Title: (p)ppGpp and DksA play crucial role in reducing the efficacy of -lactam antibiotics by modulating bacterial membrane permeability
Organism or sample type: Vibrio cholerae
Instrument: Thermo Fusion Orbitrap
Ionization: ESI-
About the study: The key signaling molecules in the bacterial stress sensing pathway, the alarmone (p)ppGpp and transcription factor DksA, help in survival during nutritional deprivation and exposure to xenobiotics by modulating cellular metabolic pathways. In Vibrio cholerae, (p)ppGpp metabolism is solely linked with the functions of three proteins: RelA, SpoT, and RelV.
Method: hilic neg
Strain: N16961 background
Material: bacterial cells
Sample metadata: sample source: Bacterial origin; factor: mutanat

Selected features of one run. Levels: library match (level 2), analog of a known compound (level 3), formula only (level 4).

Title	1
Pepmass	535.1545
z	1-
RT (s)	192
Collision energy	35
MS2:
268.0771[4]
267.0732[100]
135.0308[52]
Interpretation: Composition C20H23N8O10-; not identified further. Likely class: Purine nucleosides. Estimated probability 0.99.
Annotated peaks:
  135.0308 C5H3N4O-

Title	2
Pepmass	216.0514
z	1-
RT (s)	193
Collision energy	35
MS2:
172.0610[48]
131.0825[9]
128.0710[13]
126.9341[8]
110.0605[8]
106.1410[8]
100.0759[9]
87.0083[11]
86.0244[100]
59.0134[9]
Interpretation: C8H10NO6-; most likely C8H11NO6 as [M-H]-. No structure assigned. Likely class: Carboxylic acids and derivatives. Estimated probability 0.98.
Ranked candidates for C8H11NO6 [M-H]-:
  2-(2-oxopropanoylamino)pentanedioic acid, CC(=O)C(=O)NC(CCC(=O)O)C(=O)O (0.34)
  O=C(O)CCCNC(=O)C(=O)CC(=O)O (in silico) (0.13)
  something else (0.53)
Annotated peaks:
  59.0134 C2H3O2-
  86.0244 C3H4NO2-
  87.0083 C3H3O3-
  100.0759 C5H10NO-
  110.0605 C6H8NO-
  128.0710 C6H10NO2-
  172.0610 C7H10NO4-

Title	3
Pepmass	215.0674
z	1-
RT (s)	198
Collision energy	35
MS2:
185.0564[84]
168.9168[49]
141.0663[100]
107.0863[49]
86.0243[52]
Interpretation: Composition C8H11N2O5-; not identified further. Likely class: Carboxylic acids and derivatives. Estimated probability 0.95.
Ranked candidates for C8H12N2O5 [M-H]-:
  O=C1CCC(C(=O)NC(CO)C(=O)O)N1 (0.14)
  C=C(NC(=O)C(CO)NC(C)=O)C(=O)O (in silico) (0.05)
  3-[5-(hydroxymethyl)-3,6-dioxopiperazin-2-yl]propanoic acid, O=C(O)CCC1NC(=O)C(CO)NC1=O (in silico) (0.04)
  something else (0.77)
Annotated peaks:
  86.0243 C3H4NO2-
  141.0663 C6H9N2O2-
  185.0564 C7H9N2O4-

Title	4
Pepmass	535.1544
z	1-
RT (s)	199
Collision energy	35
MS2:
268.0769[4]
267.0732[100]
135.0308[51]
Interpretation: Composition C20H23N8O10-; not identified further. Likely class: Purine nucleosides. Estimated probability 0.99.
Annotated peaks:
  135.0308 C5H3N4O-

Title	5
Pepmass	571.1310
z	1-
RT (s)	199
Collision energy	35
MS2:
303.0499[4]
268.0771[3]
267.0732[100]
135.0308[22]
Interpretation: Composition C20H24ClN8O10-; not identified further. Another ion of the same compound would help confirm this. Estimated probability 0.97.
Annotated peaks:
  135.0308 C5H3N4O-

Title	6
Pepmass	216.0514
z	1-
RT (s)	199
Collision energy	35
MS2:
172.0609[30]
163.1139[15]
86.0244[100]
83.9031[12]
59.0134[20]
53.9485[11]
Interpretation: Composition C8H10NO6-; not identified further. Estimated probability 0.95.
Annotated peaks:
  59.0134 C2H3O2-
  86.0244 C3H4NO2-
  172.0609 C7H10NO4-

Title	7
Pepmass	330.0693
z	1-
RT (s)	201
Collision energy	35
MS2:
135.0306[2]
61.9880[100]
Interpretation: Level 4: C10H12N5O8-.

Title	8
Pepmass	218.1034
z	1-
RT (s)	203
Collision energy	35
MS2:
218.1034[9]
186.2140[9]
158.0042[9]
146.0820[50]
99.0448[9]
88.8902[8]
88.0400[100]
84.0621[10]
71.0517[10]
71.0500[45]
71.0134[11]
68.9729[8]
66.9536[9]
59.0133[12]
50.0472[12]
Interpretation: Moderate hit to pantothenic acid, OCC(C)(C)C(O)C(=O)NCCC(=O)O; C9H17NO5 as [M-H]-. The formula is firmer than the structure. Compound class: Organooxygen compounds.
Annotated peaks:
  59.0133 C2H3O2-
  71.0134 C3H3O2-
  71.0500 C4H7O-
  88.0400 C3H6NO2-
  99.0448 C5H7O2-
  146.0820 C6H12NO3-
  218.1034 C9H16NO5- precursor

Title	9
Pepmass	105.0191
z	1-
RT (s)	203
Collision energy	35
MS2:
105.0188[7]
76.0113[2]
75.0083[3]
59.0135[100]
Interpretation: Composition C3H5O4-; not identified further. Estimated probability 0.98.
Annotated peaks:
  59.0135 C2H3O2-
  105.0188 C3H5O4- precursor

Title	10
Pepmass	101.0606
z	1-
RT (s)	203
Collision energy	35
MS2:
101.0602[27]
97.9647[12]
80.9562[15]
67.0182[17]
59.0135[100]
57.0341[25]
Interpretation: Composition C5H9O2-; not identified further. Estimated probability 0.91.
Annotated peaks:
  57.0341 C3H5O-
  59.0135 C2H3O2-
  67.0182 C4H3O-
  101.0602 C5H9O2- precursor

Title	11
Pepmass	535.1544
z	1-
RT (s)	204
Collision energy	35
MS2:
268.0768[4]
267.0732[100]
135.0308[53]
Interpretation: Composition C20H23N8O10-; not identified further. Likely class: Purine nucleosides. Estimated probability 0.99.
Annotated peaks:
  135.0308 C5H3N4O-

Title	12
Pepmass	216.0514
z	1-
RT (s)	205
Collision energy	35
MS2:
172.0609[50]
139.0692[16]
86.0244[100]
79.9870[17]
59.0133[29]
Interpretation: Composition C8H10NO6-; not identified further. Estimated probability 0.95.
Annotated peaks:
  59.0133 C2H3O2-
  86.0244 C3H4NO2-
  172.0609 C7H10NO4-
